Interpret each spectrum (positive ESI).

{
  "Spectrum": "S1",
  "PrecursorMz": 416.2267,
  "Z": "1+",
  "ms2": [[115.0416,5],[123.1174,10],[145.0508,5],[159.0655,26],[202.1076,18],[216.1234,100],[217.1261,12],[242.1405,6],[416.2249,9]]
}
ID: Likely formula C20H33NO8 ([M+H]+, ion C20H34NO8+). (p = 0.98). RT = 2.8 min.
Ranked candidates for C20H33NO8 [M+H]+: COC(=O)CCC(=O)OCCN1C(C)(C)CC(OC(=O)CCC(=O)O)CC1(C)C (in silico) 17% | not listed 83%
Assigned peaks: m/z 416.2249 C20H34NO8+ (precursor) | m/z 216.1234 C10H18NO4+ | m/z 202.1076 C9H16NO4+ | m/z 159.0655 C7H11O4+ | m/z 145.0508 C6H9O4+ | m/z 123.1174 C9H15+

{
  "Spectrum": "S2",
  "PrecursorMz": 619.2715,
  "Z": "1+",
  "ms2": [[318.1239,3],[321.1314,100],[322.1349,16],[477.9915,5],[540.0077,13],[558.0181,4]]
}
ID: Ion formula C30H44NaO12+; adduct and structure open. (p = 0.91). RT = 3.2 min.
Assigned peaks: m/z 321.1314 C15H22NaO6+

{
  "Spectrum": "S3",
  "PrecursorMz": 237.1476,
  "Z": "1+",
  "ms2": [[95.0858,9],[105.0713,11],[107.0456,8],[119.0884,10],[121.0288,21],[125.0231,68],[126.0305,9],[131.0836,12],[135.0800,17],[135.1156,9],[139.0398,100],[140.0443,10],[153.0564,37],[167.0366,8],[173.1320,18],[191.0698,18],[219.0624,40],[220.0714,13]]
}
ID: Likely formula C14H20O3 ([M+H]+, ion C14H21O3+). (p = 0.94). RT = 3.9 min.
Ranked candidates for C14H20O3 [M+H]+: 3-[(E)-dec-1-enyl]furan-2,5-dione, CCCCCCCCC=CC1=CC(=O)OC1=O 19% | 3-(8-methylnon-1-enyl)furan-2,5-dione, CC(C)CCCCCC=CC1=CC(=O)OC1=O 4% | not listed 77%
Assigned peaks: m/z 173.1320 C13H17+ (loss of CH2O2 + H2O) | m/z 139.0398 C7H7O3+ (loss of C7H14) | m/z 135.0800 C9H11O+ | m/z 125.0231 C6H5O3+ | m/z 121.0288 C7H5O2+ | m/z 95.0858 C7H11+

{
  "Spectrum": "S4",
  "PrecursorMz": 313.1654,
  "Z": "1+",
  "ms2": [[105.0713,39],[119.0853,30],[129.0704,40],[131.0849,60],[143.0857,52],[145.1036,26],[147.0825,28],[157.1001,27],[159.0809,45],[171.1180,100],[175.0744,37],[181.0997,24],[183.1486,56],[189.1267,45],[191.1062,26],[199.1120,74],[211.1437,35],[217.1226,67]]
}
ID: Likely formula C16H24O6 ([M+H]+, ion C16H25O6+). Class: Prenol lipids. (p = 0.96). RT = 3.9 min.
Ranked candidates for C16H24O6 [M+H]+: Trichoderonic acid A, COCC1(O)CCC(C(C)C)C2C=C(C(=O)O)COC(=O)C21 10% | not listed 90%
Assigned peaks: m/z 217.1226 C14H17O2+ (loss of C2H8O4) | m/z 199.1120 C14H15O+ | m/z 191.1062 C12H15O2+ | m/z 189.1267 C13H17O+ | m/z 171.1180 C13H15+ | m/z 159.0809 C11H11O+ | m/z 143.0857 C11H11+ | m/z 131.0849 C10H11+ | m/z 129.0704 C10H9+ | m/z 119.0853 C9H11+

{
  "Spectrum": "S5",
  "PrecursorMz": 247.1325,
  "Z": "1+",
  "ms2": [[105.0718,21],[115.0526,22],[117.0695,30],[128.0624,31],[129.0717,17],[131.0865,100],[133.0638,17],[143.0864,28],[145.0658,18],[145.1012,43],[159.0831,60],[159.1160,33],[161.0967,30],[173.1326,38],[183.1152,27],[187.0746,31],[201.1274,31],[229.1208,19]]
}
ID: Ion formula C15H19O3+; adduct and structure open. (p = 1.00). RT = 4.0 min.
Assigned peaks: m/z 201.1274 C14H17O+ (loss of CH2O2) | m/z 187.0746 C12H11O2+ (loss of C3H8O) | m/z 173.1326 C13H17+ (loss of C2H2O3) | m/z 161.0967 C11H13O+ (loss of C4H6O2) | m/z 145.1012 C11H13+ | m/z 145.0658 C10H9O+ | m/z 143.0864 C11H11+ | m/z 131.0865 C10H11+ | m/z 128.0624 C10H8+• | m/z 117.0695 C9H9+

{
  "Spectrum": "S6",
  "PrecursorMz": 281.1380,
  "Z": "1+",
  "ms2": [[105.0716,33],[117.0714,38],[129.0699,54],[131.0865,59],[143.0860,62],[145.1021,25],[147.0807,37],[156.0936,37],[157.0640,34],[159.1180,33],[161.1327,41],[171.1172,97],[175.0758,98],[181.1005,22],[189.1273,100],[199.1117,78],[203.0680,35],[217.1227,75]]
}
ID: Likely formula C15H20O5 ([M+H]+, ion C15H21O5+). Class: Prenol lipids. (p = 0.96). RT = 4.2 min.
Ranked candidates for C15H20O5 [M+H]+: Koningic acid, CC(C)C1CCC2(CO2)C2C(=O)OCC(C(=O)O)=CC12 25% | CC(C)C1CCC2=C(C(=O)OC2)C1C=C(CO)C(=O)O 15% | aspergilloid C, CC(C)C1CCC(C(=O)O)C2C(=O)CC(C(=O)O)=CC12 5% | not listed 55%
Assigned peaks: m/z 217.1227 C14H17O2+ (loss of CH2O2 + H2O) | m/z 199.1117 C14H15O+ (loss of CH6O4) | m/z 189.1273 C13H17O+ (loss of C2H4O4) | m/z 181.1005 C14H13+ | m/z 175.0758 C11H11O2+ | m/z 171.1172 C13H15+ | m/z 161.1327 C12H17+ | m/z 159.1180 C12H15+ | m/z 156.0936 C12H12+• | m/z 147.0807 C10H11O+ | m/z 145.1021 C11H13+ | m/z 143.0860 C11H11+ | m/z 131.0865 C10H11+ | m/z 129.0699 C10H9+

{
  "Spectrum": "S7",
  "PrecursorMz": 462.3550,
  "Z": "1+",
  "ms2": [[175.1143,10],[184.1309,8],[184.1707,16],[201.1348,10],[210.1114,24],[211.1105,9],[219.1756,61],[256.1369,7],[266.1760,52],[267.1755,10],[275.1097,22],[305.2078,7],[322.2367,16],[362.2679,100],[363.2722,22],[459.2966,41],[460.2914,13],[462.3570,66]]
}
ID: Likely formula C28H47NO4 ([M+H]+, ion C28H48NO4+). (p = 0.92). RT = 5.0 min.
Ranked candidates for C28H47NO4 [M+H]+: CC(C)(C)c1cc(CCC(=O)OCCN2C(C)(C)CC(O)CC2(C)C)cc(C(C)(C)C)c1O (in silico) 16% | CCCCc1cc(CCC(=O)OCCN2C(C)(C)CC(O)CC2(C)C)cc(CCCC)c1O 15% | not listed 69%
Assigned peaks: m/z 462.3570 C28H48NO4+ (precursor) | m/z 362.2679 C22H36NO3+ | m/z 322.2367 C19H32NO3+ | m/z 266.1760 C15H24NO3+ | m/z 219.1756 C15H23O+ | m/z 184.1707 C11H22NO+

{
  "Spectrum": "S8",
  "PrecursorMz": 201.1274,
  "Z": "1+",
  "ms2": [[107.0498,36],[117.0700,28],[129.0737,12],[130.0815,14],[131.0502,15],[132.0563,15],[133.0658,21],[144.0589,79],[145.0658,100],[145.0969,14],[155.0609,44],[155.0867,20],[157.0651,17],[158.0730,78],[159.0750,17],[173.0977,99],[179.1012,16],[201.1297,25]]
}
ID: Ion formula C14H17O+; adduct and structure open. (p = 0.94). RT = 5.1 min.
Assigned peaks: m/z 201.1297 C14H17O+ (precursor) | m/z 158.0730 C11H10O+• | m/z 157.0651 C11H9O+ (loss of C3H8) | m/z 155.0867 C12H11+ (loss of C2H6O) | m/z 145.0658 C10H9O+ (loss of C4H8) | m/z 133.0658 C9H9O+ (loss of C5H8) | m/z 132.0563 C9H8O+• | m/z 131.0502 C9H7O+ (loss of C5H10) | m/z 117.0700 C9H9+ (loss of C5H8O) | m/z 107.0498 C7H7O+ (loss of C7H10)

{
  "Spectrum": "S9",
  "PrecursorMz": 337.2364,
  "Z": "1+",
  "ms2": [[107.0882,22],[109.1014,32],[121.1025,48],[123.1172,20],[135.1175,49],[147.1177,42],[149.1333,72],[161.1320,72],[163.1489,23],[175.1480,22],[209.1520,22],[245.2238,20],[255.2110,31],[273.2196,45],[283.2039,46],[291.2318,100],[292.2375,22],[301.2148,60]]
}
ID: Likely formula C20H32O4 ([M+H]+, ion C20H33O4+). (p = 0.94). RT = 5.5 min.
Ranked candidates for C20H32O4 [M+H]+: Dihydroagathic acid, C=C1CCC2C(C)(C(=O)O)CCCC2(C)C1CCC(C)CC(=O)O 23% | not listed 77%
Assigned peaks: m/z 291.2318 C19H31O2+ (loss of CH2O2) | m/z 255.2110 C19H27+ (loss of CH6O4) | m/z 175.1480 C13H19+ | m/z 163.1489 C12H19+ | m/z 161.1320 C12H17+ | m/z 149.1333 C11H17+ | m/z 147.1177 C11H15+ | m/z 135.1175 C10H15+ | m/z 123.1172 C9H15+ | m/z 109.1014 C8H13+

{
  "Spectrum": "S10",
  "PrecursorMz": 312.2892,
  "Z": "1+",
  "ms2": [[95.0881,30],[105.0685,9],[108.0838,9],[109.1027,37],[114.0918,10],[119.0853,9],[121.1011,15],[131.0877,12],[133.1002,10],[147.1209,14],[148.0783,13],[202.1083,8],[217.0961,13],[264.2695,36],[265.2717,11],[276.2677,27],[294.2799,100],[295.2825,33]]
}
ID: Ion formula C19H38NO2+; adduct and structure open. (p = 1.00). RT = 5.6 min.
Assigned peaks: m/z 294.2799 C19H36NO+ (loss of H2O) | m/z 276.2677 C19H34N+ (loss of 2 H2O) | m/z 264.2695 C18H34N+ (loss of CH4O2) | m/z 121.1011 C9H13+ | m/z 119.0853 C9H11+ | m/z 114.0918 C6H12NO+

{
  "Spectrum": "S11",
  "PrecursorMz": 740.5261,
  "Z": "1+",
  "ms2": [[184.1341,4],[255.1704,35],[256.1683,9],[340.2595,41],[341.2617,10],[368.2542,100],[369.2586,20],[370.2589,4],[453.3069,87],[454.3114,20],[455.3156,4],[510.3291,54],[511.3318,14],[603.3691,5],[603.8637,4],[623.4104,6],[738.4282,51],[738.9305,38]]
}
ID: Likely formula C37H69N7O8 ([M+H]+, ion C37H70N7O8+). Class: Polypeptides. (p = 0.91). RT = 5.9 min.
Assigned peaks: m/z 623.4104 C31H55N6O7+ | m/z 510.3291 C25H44N5O6+ | m/z 453.3069 C23H41N4O5+ | m/z 368.2542 C19H34N3O4+ | m/z 340.2595 C18H34N3O3+ | m/z 255.1704 C13H23N2O3+

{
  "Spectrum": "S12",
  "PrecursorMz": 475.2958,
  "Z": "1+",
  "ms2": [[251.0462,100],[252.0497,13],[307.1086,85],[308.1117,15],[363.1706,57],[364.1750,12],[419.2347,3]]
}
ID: Likely formula C28H43O4P ([M+H]+, ion C28H44O4P+). Class: Organic phosphoric acids and derivatives. (p = 0.90). RT = 7.1 min.
Ranked candidates for C28H43O4P [M+H]+: bis(2,4-ditert-butylphenyl) hydrogen phosphate, CC(C)(C)c1ccc(OP(=O)(O)Oc2ccc(C(C)(C)C)cc2C(C)(C)C)c(C(C)(C)C)c1 30% | bis(2,6-ditert-butylphenyl) hydrogen phosphate, CC(C)(C)c1cccc(C(C)(C)C)c1OP(=O)(O)Oc1c(C(C)(C)C)cccc1C(C)(C)C 7% | CC(C)(C)CC(C)(C)c1ccc(OP(=O)(O)Oc2ccc(C(C)(C)CC(C)(C)C)cc2)cc1 4% | bis(3,5-ditert-butylphenyl) hydrogen phosphate, CC(C)(C)c1cc(OP(=O)(O)Oc2cc(C(C)(C)C)cc(C(C)(C)C)c2)cc(C(C)(C)C)c1 3% | not listed 56%
Assigned peaks: m/z 363.1706 C20H28O4P+ | m/z 307.1086 C16H20O4P+ | m/z 251.0462 C12H12O4P+

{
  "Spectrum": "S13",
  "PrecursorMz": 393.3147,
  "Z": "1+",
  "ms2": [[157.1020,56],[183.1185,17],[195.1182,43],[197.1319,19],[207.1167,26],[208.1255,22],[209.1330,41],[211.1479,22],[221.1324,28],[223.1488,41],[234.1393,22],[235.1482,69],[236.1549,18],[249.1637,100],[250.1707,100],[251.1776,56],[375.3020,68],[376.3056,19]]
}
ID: Best ion formula, uncertain: C28H41O+. (p = 0.86). RT = 8.0 min.
Assigned peaks: m/z 250.1707 C19H22+• | m/z 249.1637 C19H21+ | m/z 235.1482 C18H19+ | m/z 223.1488 C17H19+ | m/z 221.1324 C17H17+ | m/z 211.1479 C16H19+ | m/z 209.1330 C16H17+ | m/z 208.1255 C16H16+• | m/z 207.1167 C16H15+ | m/z 197.1319 C15H17+ | m/z 195.1182 C15H15+ | m/z 157.1020 C12H13+

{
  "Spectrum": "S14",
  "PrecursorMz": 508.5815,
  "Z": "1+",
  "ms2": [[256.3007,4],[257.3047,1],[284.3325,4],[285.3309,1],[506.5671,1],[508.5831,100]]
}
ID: Ion formula C35H74N+; adduct and structure open. Class: Organonitrogen compounds. (p = 0.99). RT = 8.1 min.
Ranked candidates: N-hexadecyl-N-methyloctadecan-1-amine, CCCCCCCCCCCCCCCCCCN(C)CCCCCCCCCCCCCCCC as [M+H]+ 10% | dimethyl-octadecyl-pentadecylazanium, CCCCCCCCCCCCCCCCCC[N+](C)(C)CCCCCCCCCCCCCCC as [M]+ 5% | not listed 85%
Assigned peaks: m/z 508.5831 C35H74N+ (precursor) | m/z 284.3325 C19H42N+ | m/z 256.3007 C17H38N+

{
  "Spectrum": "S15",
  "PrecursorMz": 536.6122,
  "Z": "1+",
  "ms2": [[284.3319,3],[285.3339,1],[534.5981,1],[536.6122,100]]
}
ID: Ion formula C37H78N+; adduct and structure open. Class: Organonitrogen compounds. (p = 0.99). RT = 8.3 min.
Ranked candidates: N-methyl-N-octadecyloctadecan-1-amine, CCCCCCCCCCCCCCCCCCN(C)CCCCCCCCCCCCCCCCCC as [M+H]+ 41% | heptadecyl-dimethyl-octadecylazanium, CCCCCCCCCCCCCCCCCC[N+](C)(C)CCCCCCCCCCCCCCCCC as [M]+ 19% | not listed 40%
Assigned peaks: m/z 536.6122 C37H78N+ (precursor) | m/z 284.3319 C19H42N+

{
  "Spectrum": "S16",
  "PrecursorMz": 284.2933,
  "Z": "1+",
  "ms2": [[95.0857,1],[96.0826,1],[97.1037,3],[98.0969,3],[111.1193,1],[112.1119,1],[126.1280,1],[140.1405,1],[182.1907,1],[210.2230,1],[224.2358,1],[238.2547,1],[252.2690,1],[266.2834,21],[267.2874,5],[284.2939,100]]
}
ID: Likely formula C18H37NO ([M+H]+, ion C18H38NO+). (p = 0.97). RT = 8.5 min.
Ranked candidates for C18H37NO [M+H]+: N-octadecylidenehydroxylamine, CCCCCCCCCCCCCCCCCC=NO 32% | N-octadecan-2-ylidenehydroxylamine, CCCCCCCCCCCCCCCCC(C)=NO 13% | not listed 55%
Assigned peaks: m/z 284.2939 C18H38NO+ (precursor) | m/z 266.2834 C18H36N+ (loss of H2O) | m/z 252.2690 C17H34N+ (loss of CH4O) | m/z 238.2547 C16H32N+ (loss of C2H6O) | m/z 210.2230 C14H28N+ (loss of C4H10O) | m/z 182.1907 C12H24N+ | m/z 112.1119 C7H14N+ | m/z 98.0969 C6H12N+ | m/z 95.0857 C7H11+

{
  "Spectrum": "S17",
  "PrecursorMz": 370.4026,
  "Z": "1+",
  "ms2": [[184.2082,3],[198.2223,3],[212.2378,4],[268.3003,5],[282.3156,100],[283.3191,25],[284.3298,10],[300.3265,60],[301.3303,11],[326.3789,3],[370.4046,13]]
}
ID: Ion formula C24H52NO+; adduct and structure open. Class: Organonitrogen compounds. (p = 0.99). RT = 11.3 min.
Assigned peaks: m/z 370.4046 C24H52NO+ (precursor) | m/z 300.3265 C19H42NO+ (loss of C5H10) | m/z 282.3156 C19H40N+ (loss of C5H12O) | m/z 268.3003 C18H38N+

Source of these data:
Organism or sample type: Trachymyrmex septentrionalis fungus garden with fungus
Mass spectrometer: maXis
Sample metadata: material: fungus garden; extract: dichloromethane-methanol 2:1; method: C18 reverse phase, ESI positive, maXis Q-TOF; strain: JKS1884
Dataset: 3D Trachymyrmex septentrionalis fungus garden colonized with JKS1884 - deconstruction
